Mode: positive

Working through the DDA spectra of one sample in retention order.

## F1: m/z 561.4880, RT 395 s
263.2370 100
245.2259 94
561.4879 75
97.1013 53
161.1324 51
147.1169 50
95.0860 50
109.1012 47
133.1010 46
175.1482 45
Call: Composition C36H65O4+; not identified further. Likely class: Fatty Acyls. Confidence 1.00.
Fragment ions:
- m/z 95.0860 C7H11+
- m/z 97.1013 C7H13+
- m/z 109.1012 C8H13+
- m/z 133.1010 C10H13+
- m/z 147.1169 C11H15+
- m/z 161.1324 C12H17+
- m/z 175.1482 C13H19+
- m/z 245.2259 C18H29+
- m/z 263.2370 C18H31O+
- m/z 561.4879 C36H65O4+ precursor

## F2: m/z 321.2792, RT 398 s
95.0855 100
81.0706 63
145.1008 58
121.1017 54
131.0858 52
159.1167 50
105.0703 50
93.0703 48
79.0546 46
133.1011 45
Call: Composition C21H37O2+; not identified further. Confidence 1.00.
Fragment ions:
- m/z 79.0546 C6H7+
- m/z 81.0706 C6H9+
- m/z 93.0703 C7H9+
- m/z 95.0855 C7H11+
- m/z 105.0703 C8H9+
- m/z 121.1017 C9H13+
- m/z 131.0858 C10H11+ (loss of C11H26O2)
- m/z 133.1011 C10H13+ (loss of C11H24O2)
- m/z 145.1008 C11H13+ (loss of C10H24O2)
- m/z 159.1167 C12H15+ (loss of C9H22O2)

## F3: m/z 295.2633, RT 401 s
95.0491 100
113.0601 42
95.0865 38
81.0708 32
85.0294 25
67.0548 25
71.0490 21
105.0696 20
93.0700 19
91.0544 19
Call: Composition C19H35O2+; not identified further. Confidence 1.00.
Fragment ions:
- m/z 67.0548 C5H7+
- m/z 71.0490 C4H7O+
- m/z 81.0708 C6H9+
- m/z 85.0294 C4H5O2+
- m/z 91.0544 C7H7+
- m/z 93.0700 C7H9+
- m/z 95.0491 C6H7O+
- m/z 95.0865 C7H11+
- m/z 105.0696 C8H9+ (loss of C11H26O2)
- m/z 113.0601 C6H9O2+ (loss of C13H26)

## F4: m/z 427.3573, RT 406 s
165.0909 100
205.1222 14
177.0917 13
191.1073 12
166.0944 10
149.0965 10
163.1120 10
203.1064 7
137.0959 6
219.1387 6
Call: Composition C29H47O2+; not identified further. Likely class: Prenol lipids. Confidence 0.94.
Fragment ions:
- m/z 137.0959 C9H13O+
- m/z 149.0965 C10H13O+
- m/z 163.1120 C11H15O+
- m/z 165.0909 C10H13O2+
- m/z 177.0917 C11H13O2+
- m/z 191.1073 C12H15O2+
- m/z 203.1064 C13H15O2+
- m/z 205.1222 C13H17O2+
- m/z 219.1387 C14H19O2+

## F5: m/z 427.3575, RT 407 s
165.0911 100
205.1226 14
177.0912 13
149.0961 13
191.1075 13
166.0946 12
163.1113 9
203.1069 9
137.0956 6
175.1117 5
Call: Composition C29H47O2+; not identified further. Likely class: Prenol lipids. Confidence 0.94.
Fragment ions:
- m/z 137.0956 C9H13O+
- m/z 149.0961 C10H13O+
- m/z 163.1113 C11H15O+
- m/z 165.0911 C10H13O2+
- m/z 175.1117 C12H15O+
- m/z 177.0912 C11H13O2+
- m/z 191.1075 C12H15O2+
- m/z 203.1069 C13H15O2+
- m/z 205.1226 C13H17O2+
Chance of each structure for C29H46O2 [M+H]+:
- 0.48 CC(C)=CCCC(C)=CCCC(C)CCCC1(C)CCc2c(C)c(O)c(C)c(C)c2O1
- 0.52 other

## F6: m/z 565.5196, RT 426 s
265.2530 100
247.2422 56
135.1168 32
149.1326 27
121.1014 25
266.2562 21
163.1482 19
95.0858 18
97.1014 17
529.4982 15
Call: Composition C36H69O4+; not identified further. Likely class: Fatty Acyls. Confidence 1.00.
Fragment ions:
- m/z 95.0858 C7H11+
- m/z 97.1014 C7H13+
- m/z 121.1014 C9H13+
- m/z 135.1168 C10H15+
- m/z 149.1326 C11H17+
- m/z 163.1482 C12H19+
- m/z 247.2422 C18H31+
- m/z 265.2530 C18H33O+
- m/z 529.4982 C36H65O2+ (loss of 2 H2O)

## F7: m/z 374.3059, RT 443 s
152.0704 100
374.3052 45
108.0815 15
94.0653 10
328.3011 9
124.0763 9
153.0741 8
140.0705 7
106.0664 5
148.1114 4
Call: Composition C24H40NO2+; not identified further. Confidence 0.95.
Fragment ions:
- m/z 94.0653 C6H8N+
- m/z 108.0815 C7H10N+
- m/z 124.0763 C7H10NO+
- m/z 140.0705 C7H10NO2+
- m/z 148.1114 C10H14N+
- m/z 152.0704 C8H10NO2+
- m/z 328.3011 C23H38N+ (loss of CH2O2)
- m/z 374.3052 C24H40NO2+ precursor

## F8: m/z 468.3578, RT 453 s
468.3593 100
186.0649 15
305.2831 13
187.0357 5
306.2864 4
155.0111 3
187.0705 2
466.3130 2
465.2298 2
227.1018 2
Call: Unassigned.

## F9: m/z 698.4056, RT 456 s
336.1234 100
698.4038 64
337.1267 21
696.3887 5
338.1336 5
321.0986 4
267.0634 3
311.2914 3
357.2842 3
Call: Unknown.

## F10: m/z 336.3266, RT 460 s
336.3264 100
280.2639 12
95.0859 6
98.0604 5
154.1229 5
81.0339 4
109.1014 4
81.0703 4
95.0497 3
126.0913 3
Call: Composition C22H42NO+; not identified further. Confidence 0.98.
Fragment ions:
- m/z 81.0339 C5H5O+
- m/z 81.0703 C6H9+
- m/z 95.0497 C6H7O+
- m/z 95.0859 C7H11+
- m/z 98.0604 C5H8NO+
- m/z 109.1014 C8H13+
- m/z 126.0913 C7H12NO+
- m/z 154.1229 C9H16NO+ (loss of C13H26)
- m/z 280.2639 C18H34NO+ (loss of C4H8)
- m/z 336.3264 C22H42NO+ precursor

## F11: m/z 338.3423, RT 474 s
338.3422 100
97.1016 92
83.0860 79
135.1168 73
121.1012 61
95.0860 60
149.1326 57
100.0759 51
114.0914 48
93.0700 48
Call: Composition C22H44NO+; not identified further. Likely class: Fatty Acyls. Confidence 1.00.
Fragment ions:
- m/z 83.0860 C6H11+
- m/z 93.0700 C7H9+
- m/z 95.0860 C7H11+
- m/z 97.1016 C7H13+
- m/z 100.0759 C5H10NO+
- m/z 114.0914 C6H12NO+
- m/z 121.1012 C9H13+
- m/z 135.1168 C10H15+
- m/z 149.1326 C11H17+ (loss of C11H27NO)
- m/z 338.3422 C22H44NO+ precursor

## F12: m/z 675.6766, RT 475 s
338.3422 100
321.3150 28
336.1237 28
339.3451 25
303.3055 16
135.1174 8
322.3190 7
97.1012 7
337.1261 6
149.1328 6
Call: Composition C44H87N2O2+; not identified further. Likely class: Fatty Acyls. Confidence 0.99.
Fragment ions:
- m/z 97.1012 C7H13+
- m/z 135.1174 C10H15+
- m/z 149.1328 C11H17+
- m/z 303.3055 C22H39+
- m/z 321.3150 C22H41O+
- m/z 338.3422 C22H44NO+

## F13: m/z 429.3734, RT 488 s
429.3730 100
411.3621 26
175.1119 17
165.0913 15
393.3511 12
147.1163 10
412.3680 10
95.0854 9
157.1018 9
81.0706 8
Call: Composition C29H49O2+; not identified further. Confidence 0.99.
Fragment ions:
- m/z 81.0706 C6H9+
- m/z 95.0854 C7H11+
- m/z 147.1163 C11H15+
- m/z 157.1018 C12H13+
- m/z 165.0913 C10H13O2+
- m/z 175.1119 C12H15O+
- m/z 393.3511 C29H45+ (loss of 2 H2O)
- m/z 411.3621 C29H47O+ (loss of H2O)
- m/z 429.3730 C29H49O2+ precursor

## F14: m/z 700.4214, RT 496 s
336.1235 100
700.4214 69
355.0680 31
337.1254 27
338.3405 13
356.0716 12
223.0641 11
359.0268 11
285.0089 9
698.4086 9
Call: Not annotated.

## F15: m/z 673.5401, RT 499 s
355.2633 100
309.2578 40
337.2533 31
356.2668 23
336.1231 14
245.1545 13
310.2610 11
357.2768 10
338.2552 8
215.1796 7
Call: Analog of *OC1CCC2(C)C(C1)CC(O)C1C2CC(O)C2(C)C(C(C)CCC(=O)O)CCC12 with * = one 12:1 acyl chain; mass difference +84.0939, +C6H12. 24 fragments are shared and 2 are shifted. Ion C42H73O6+, neutral C42H72O6. The scaffold is a hypothesis.
Fragment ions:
- m/z 215.1796 C16H23+
- m/z 245.1545 C16H21O2+
- m/z 309.2578 C23H33+
- m/z 337.2533 C24H33O+
- m/z 355.2633 C24H35O2+

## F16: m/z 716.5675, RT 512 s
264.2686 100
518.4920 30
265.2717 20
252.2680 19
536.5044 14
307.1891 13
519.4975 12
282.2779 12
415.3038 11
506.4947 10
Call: C40H78NO9+; most likely C40H77NO9 as [M+H]+. No structure assigned. Likely class: Sphingolipids. Confidence 0.98.
Fragment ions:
- m/z 252.2680 C17H34N+
- m/z 264.2686 C18H34N+
- m/z 506.4947 C33H64NO2+
- m/z 536.5044 C34H66NO3+ (loss of C6H12O6)

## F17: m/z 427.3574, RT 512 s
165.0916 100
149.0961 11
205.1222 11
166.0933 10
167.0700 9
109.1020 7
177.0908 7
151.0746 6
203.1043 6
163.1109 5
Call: Composition C29H47O2+; not identified further. Likely class: Prenol lipids. Confidence 0.94.
Fragment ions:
- m/z 109.1020 C8H13+
- m/z 149.0961 C10H13O+
- m/z 151.0746 C9H11O2+
- m/z 165.0916 C10H13O2+
- m/z 177.0908 C11H13O2+
- m/z 205.1222 C13H17O2+
Chance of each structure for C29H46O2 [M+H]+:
- 0.48 CC(C)=CCCC(C)=CCCC(C)CCCC1(C)CCc2c(C)c(O)c(C)c(C)c2O1
- 0.52 other

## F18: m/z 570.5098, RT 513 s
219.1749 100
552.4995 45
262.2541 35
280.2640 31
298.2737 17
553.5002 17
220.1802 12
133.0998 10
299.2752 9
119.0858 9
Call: Composition C34H68NO5+; not identified further. Confidence 0.98.
Fragment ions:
- m/z 119.0858 C9H11+
- m/z 219.1749 C15H23O+
- m/z 262.2541 C18H32N+
- m/z 280.2640 C18H34NO+
- m/z 298.2737 C18H36NO2+
- m/z 552.4995 C34H66NO4+ (loss of H2O)

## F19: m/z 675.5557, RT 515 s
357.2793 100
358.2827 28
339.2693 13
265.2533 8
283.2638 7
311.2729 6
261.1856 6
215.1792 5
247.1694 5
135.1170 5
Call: Composition C42H75O6+; not identified further. Likely class: Steroids and steroid derivatives. Confidence 0.90.
Fragment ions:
- m/z 135.1170 C10H15+
- m/z 215.1792 C16H23+
- m/z 247.1694 C16H23O2+
- m/z 261.1856 C17H25O2+
- m/z 265.2533 C18H33O+
- m/z 283.2638 C18H35O2+
- m/z 311.2729 C23H35+
- m/z 339.2693 C24H35O+
- m/z 357.2793 C24H37O2+

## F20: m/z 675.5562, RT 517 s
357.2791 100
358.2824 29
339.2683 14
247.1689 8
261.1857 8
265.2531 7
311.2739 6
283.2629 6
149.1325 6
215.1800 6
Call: Composition C42H75O6+; not identified further. Likely class: Steroids and steroid derivatives. Confidence 0.90.
Fragment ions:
- m/z 149.1325 C11H17+
- m/z 215.1800 C16H23+
- m/z 247.1689 C16H23O2+
- m/z 261.1857 C17H25O2+
- m/z 265.2531 C18H33O+
- m/z 283.2629 C18H35O2+
- m/z 311.2739 C23H35+
- m/z 339.2683 C24H35O+
- m/z 357.2791 C24H37O2+

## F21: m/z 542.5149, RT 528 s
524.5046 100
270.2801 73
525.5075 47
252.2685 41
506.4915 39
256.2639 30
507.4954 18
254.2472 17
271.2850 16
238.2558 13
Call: C33H68NO4+; most likely C33H67NO4 as [M+H]+. No structure assigned. Likely class: Sphingolipids. Confidence 0.95.
Fragment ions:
- m/z 252.2685 C17H34N+
- m/z 256.2639 C16H34NO+
- m/z 270.2801 C17H36NO+
- m/z 524.5046 C33H66NO3+ (loss of H2O)

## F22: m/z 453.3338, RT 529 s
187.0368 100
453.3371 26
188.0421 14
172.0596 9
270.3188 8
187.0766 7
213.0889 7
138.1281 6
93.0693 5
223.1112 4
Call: Composition C28H46NaO3+; not identified further. Another ion of the same compound would help confirm this. Confidence 0.95.
Fragment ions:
- m/z 93.0693 C7H9+
- m/z 187.0368 C9H8NaO3+
- m/z 187.0766 C12H11O2+
- m/z 213.0889 C12H14NaO2+
- m/z 453.3371 C28H46NaO3+ precursor

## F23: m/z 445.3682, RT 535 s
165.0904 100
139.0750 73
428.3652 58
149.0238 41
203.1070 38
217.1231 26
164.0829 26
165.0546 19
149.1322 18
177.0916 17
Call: Composition C29H49O3+; not identified further. Confidence 0.95.
Fragment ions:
- m/z 139.0750 C8H11O2+
- m/z 149.0238 C8H5O3+
- m/z 149.1322 C11H17+
- m/z 164.0829 C10H12O2+•
- m/z 165.0546 C9H9O3+
- m/z 165.0904 C10H13O2+
- m/z 177.0916 C11H13O2+
- m/z 203.1070 C13H15O2+
- m/z 217.1231 C14H17O2+
- m/z 428.3652 C29H48O2+•
Chance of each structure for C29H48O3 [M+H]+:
- 0.08 Cc1c(C)c2c(c(C)c1O)CC(=O)C(C)(CCCC(C)CCCC(C)CCCC(C)C)O2
- 0.06 CCCCCCCCCCCCCCCCCCC=CC(=O)c1ccc(OC)c(OC)c1 (in silico)
- 0.04 CC(=CC(=O)c1c(C)c(O)c(C)c(C)c1O)CCCC(C)CCCC(C)CCCC(C)C
- 0.04 Cc1c(C)c2c(c(C=O)c1O)CCC(C)(CCCC(C)CCCC(C)CCCC(C)C)O2
- 0.04 CCCCCCCCCCCCCCCCC1(C)CCc2c(C=O)c(O)c(C)c(C)c2O1
- 0.74 other

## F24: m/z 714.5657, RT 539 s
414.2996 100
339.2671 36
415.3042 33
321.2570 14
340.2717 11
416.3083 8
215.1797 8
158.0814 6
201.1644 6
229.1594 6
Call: C44H76NO6+; most likely C44H75NO6 as [M+H]+. No structure assigned. Likely class: Steroids and steroid derivatives. Confidence 0.93.
Fragment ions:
- m/z 158.0814 C7H12NO3+
- m/z 201.1644 C15H21+
- m/z 215.1797 C16H23+
- m/z 229.1594 C16H21O+
- m/z 414.2996 C26H40NO3+
Chance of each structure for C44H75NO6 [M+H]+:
- 0.14 CCCCCCCCC=CCCCCCCCC(=O)OC1CCC2(C)C(CCC3C2CC(O)C2(C)C(C(C)CCC(=O)NCC(=O)O)CCC32)C1 (in silico)
- 0.86 other

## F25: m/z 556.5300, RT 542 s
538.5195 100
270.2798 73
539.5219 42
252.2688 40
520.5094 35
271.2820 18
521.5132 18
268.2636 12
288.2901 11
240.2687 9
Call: C34H70NO4+; most likely C34H69NO4 as [M+H]+. No structure assigned. Likely class: Sphingolipids. Confidence 0.99.
Fragment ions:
- m/z 240.2687 C16H34N+
- m/z 252.2688 C17H34N+
- m/z 268.2636 C17H34NO+
- m/z 270.2798 C17H36NO+
- m/z 288.2901 C17H38NO2+
- m/z 520.5094 C34H66NO2+ (loss of 2 H2O)
- m/z 538.5195 C34H68NO3+ (loss of H2O)

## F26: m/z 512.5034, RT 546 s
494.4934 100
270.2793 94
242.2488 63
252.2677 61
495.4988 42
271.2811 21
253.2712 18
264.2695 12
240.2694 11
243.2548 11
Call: C32H66NO3+; most likely C32H65NO3 as [M+H]+. No structure assigned. Confidence 0.98.
Fragment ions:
- m/z 240.2694 C16H34N+
- m/z 242.2488 C15H32NO+
- m/z 264.2695 C18H34N+
- m/z 270.2793 C17H36NO+
- m/z 494.4934 C32H64NO2+ (loss of H2O)

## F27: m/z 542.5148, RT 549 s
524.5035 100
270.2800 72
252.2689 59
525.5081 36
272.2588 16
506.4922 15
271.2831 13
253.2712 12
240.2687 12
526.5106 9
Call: C33H68NO4+; most likely C33H67NO4 as [M+H]+. No structure assigned. Likely class: Sphingolipids. Confidence 1.00.
Fragment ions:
- m/z 240.2687 C16H34N+
- m/z 252.2689 C17H34N+
- m/z 270.2800 C17H36NO+
- m/z 272.2588 C16H34NO2+
- m/z 524.5035 C33H66NO3+ (loss of H2O)

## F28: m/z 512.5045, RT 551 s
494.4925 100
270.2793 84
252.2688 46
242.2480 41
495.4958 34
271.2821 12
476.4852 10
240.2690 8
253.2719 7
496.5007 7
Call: C32H66NO3+; most likely C32H65NO3 as [M+H]+. No structure assigned. Likely class: Sphingolipids. Confidence 0.99.
Fragment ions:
- m/z 240.2690 C16H34N+
- m/z 242.2480 C15H32NO+
- m/z 252.2688 C17H34N+
- m/z 270.2793 C17H36NO+
- m/z 494.4925 C32H64NO2+ (loss of H2O)

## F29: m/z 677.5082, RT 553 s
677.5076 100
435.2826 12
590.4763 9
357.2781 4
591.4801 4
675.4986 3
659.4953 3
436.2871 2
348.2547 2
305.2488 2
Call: C37H70N2NaO7+; most likely C37H70N2O7 as [M+Na]+. No structure assigned. Likely class: Carboxylic acids and derivatives. Confidence 0.94.
Fragment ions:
- m/z 305.2488 C20H33O2+
- m/z 348.2547 C21H34NO3+
- m/z 357.2781 C22H38NaO2+
- m/z 435.2826 C22H40N2NaO5+
- m/z 590.4763 C34H65NNaO5+ (loss of C3H5NO2)
- m/z 677.5076 C37H70N2NaO7+ precursor
Chance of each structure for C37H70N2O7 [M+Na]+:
- 0.48 CC(C)CCCCCCCCCCCC(=O)OC(CCCCCCCCCCCC(C)C)CC(=O)NCC(=O)NC(CO)C(=O)O
- 0.07 NAGlySer 15:0/17:0, CCCCCCCCCCCCCCC(=O)OC(CCCCCCCC)CCCCCCCC(=O)NCC(=O)NC(CO)C(=O)O
- 0.05 CCCC(C)CCCCCCCCCC(CC(=O)NCC(=O)NC(CO)C(=O)O)OC(=O)CCCCCCCCCCCC(C)C
- 0.40 other

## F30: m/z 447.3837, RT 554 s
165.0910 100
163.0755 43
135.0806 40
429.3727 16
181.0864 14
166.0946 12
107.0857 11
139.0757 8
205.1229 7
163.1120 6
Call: Composition C29H51O3+; not identified further. Likely class: Prenol lipids. Confidence 1.00.
Fragment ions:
- m/z 107.0857 C8H11+
- m/z 135.0806 C9H11O+
- m/z 139.0757 C8H11O2+
- m/z 163.0755 C10H11O2+
- m/z 163.1120 C11H15O+
- m/z 165.0910 C10H13O2+
- m/z 181.0864 C10H13O3+
- m/z 205.1229 C13H17O2+
- m/z 429.3727 C29H49O2+ (loss of H2O)

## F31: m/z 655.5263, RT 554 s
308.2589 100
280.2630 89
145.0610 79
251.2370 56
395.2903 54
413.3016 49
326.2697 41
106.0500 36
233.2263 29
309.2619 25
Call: C37H71N2O7+; most likely C37H70N2O7 as [M+H]+. No structure assigned. Likely class: Carboxylic acids and derivatives. Confidence 1.00.
Fragment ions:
- m/z 106.0500 C3H8NO3+
- m/z 145.0610 C5H9N2O3+
- m/z 233.2263 C17H29+
- m/z 251.2370 C17H31O+
- m/z 280.2630 C18H34NO+
- m/z 308.2589 C19H34NO2+
- m/z 326.2697 C19H36NO3+
- m/z 395.2903 C22H39N2O4+
- m/z 413.3016 C22H41N2O5+
Chance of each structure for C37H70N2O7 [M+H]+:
- 0.49 CC(C)CCCCCCCCCCCC(=O)OC(CCCCCCCCCCCC(C)C)CC(=O)NCC(=O)NC(CO)C(=O)O
- 0.05 NAGlySer 15:0/17:0, CCCCCCCCCCCCCCC(=O)OC(CCCCCCCC)CCCCCCCC(=O)NCC(=O)NC(CO)C(=O)O
- 0.46 other

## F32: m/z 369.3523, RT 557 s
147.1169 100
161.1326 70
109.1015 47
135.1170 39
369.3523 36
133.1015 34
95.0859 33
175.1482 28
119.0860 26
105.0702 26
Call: Composition C27H45+; not identified further. Likely class: Steroids and steroid derivatives. May be an in-source fragment. Confidence 1.00.
Fragment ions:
- m/z 95.0859 C7H11+
- m/z 105.0702 C8H9+
- m/z 109.1015 C8H13+
- m/z 119.0860 C9H11+
- m/z 133.1015 C10H13+
- m/z 135.1170 C10H15+
- m/z 147.1169 C11H15+
- m/z 161.1326 C12H17+
- m/z 175.1482 C13H19+ (loss of C14H26)
- m/z 369.3523 C27H45+ precursor

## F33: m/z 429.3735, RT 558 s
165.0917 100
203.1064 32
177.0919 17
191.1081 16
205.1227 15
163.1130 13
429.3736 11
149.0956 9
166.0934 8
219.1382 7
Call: Composition C29H49O2+; not identified further. Likely class: Prenol lipids. Confidence 0.98.
Fragment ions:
- m/z 149.0956 C10H13O+
- m/z 165.0917 C10H13O2+
- m/z 177.0919 C11H13O2+
- m/z 203.1064 C13H15O2+
- m/z 205.1227 C13H17O2+
- m/z 219.1382 C14H19O2+
- m/z 429.3736 C29H49O2+ precursor
Chance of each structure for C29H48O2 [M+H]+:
- 0.26 Cc1c(C)c2c(c(C)c1O)CCC(C)(C=CCC(C)CCCC(C)CCCC(C)C)O2
- 0.74 other

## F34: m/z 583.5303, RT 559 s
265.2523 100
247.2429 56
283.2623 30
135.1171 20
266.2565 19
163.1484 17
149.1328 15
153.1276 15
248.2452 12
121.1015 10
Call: C36H71O5+; most likely C36H70O5 as [M+H]+. No structure assigned. Likely class: Fatty Acyls. Confidence 0.92.
Fragment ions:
- m/z 121.1015 C9H13+
- m/z 135.1171 C10H15+
- m/z 149.1328 C11H17+
- m/z 153.1276 C10H17O+
- m/z 163.1484 C12H19+
- m/z 247.2429 C18H31+
- m/z 265.2523 C18H33O+
Chance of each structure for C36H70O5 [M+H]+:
- 0.16 12-(12-hydroxyoctadecanoyloxy)octadecanoic acid, CCCCCCC(O)CCCCCCCCCCC(=O)OC(CCCCCC)CCCCCCCCCCC(=O)O
- 0.05 12-(7-hydroxyoctadecanoyloxy)octadecanoic acid, CCCCCCCCCCCC(O)CCCCCC(=O)OC(CCCCCC)CCCCCCCCCCC(=O)O
- 0.03 8-hydroxyoctadecanoyl 8-hydroxyoctadecanoate, CCCCCCCCCCC(O)CCCCCCC(=O)OC(=O)CCCCCCC(O)CCCCCCCCCC
- 0.76 other

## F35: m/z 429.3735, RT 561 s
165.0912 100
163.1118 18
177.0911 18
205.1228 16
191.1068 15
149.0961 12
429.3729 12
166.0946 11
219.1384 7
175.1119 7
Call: Composition C29H49O2+; not identified further. Likely class: Prenol lipids. Confidence 0.96.
Fragment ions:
- m/z 149.0961 C10H13O+
- m/z 163.1118 C11H15O+
- m/z 165.0912 C10H13O2+
- m/z 175.1119 C12H15O+
- m/z 177.0911 C11H13O2+
- m/z 191.1068 C12H15O2+
- m/z 205.1228 C13H17O2+
- m/z 219.1384 C14H19O2+
- m/z 429.3729 C29H49O2+ precursor

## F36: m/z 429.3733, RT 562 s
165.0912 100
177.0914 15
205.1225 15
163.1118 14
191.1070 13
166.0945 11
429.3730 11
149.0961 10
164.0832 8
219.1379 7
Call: Composition C29H49O2+; not identified further. Likely class: Prenol lipids. Confidence 0.96.
Fragment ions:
- m/z 149.0961 C10H13O+
- m/z 163.1118 C11H15O+
- m/z 165.0912 C10H13O2+
- m/z 177.0914 C11H13O2+
- m/z 191.1070 C12H15O2+
- m/z 205.1225 C13H17O2+
- m/z 219.1379 C14H19O2+
- m/z 429.3730 C29H49O2+ precursor

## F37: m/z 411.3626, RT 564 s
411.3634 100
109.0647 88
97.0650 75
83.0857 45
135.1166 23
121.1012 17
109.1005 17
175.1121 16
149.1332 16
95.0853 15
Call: C29H47O+; most likely C29H46O as [M+H]+. No structure assigned. Confidence 0.94.
Fragment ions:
- m/z 83.0857 C6H11+
- m/z 95.0853 C7H11+
- m/z 97.0650 C6H9O+
- m/z 109.0647 C7H9O+
- m/z 109.1005 C8H13+
- m/z 121.1012 C9H13+
- m/z 135.1166 C10H15+
- m/z 149.1332 C11H17+
- m/z 175.1121 C12H15O+
- m/z 411.3634 C29H47O+ precursor
Chance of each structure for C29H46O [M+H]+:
- 0.21 Stigmasta-4,22-dien-3-one, CCC(C=CC(C)C1CCC2C3CCC4=CC(=O)CCC4(C)C3CCC12C)C(C)C
- 0.03 C=C(CCC(C)C1CCC2C3CCC4=CC(=O)CCC4(C)C3CCC12C)C(C)CC
- 0.76 other

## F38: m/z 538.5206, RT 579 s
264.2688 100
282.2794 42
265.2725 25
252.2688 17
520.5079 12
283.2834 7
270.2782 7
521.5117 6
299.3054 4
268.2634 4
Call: Fragments are those of a ceramide. Mass fits Cer 18:1;O2/16:0, C34H67NO3, as [M+H]+.
Fragment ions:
- m/z 252.2688 C17H34N+
- m/z 264.2688 C18H34N+
- m/z 282.2794 C18H36NO+
- m/z 520.5079 C34H66NO2+ (loss of H2O)

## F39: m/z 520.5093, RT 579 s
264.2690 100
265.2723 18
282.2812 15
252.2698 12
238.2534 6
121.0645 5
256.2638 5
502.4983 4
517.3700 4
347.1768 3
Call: Composition C34H66NO2+; not identified further. Likely class: Sphingolipids. Confidence 1.00.
Fragment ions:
- m/z 121.0645 C8H9O+
- m/z 238.2534 C16H32N+
- m/z 252.2698 C17H34N+
- m/z 256.2638 C16H34NO+
- m/z 264.2690 C18H34N+
- m/z 502.4983 C34H64NO+ (loss of H2O)

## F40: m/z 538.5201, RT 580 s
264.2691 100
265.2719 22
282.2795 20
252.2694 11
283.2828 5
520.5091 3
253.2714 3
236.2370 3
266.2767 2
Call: Fragments are those of a ceramide. Mass fits Cer 18:1;O2/16:0, C34H67NO3, as [M+H]+. Double-bond positions are not determined.
Fragment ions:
- m/z 252.2694 C17H34N+
- m/z 264.2691 C18H34N+
- m/z 282.2795 C18H36NO+
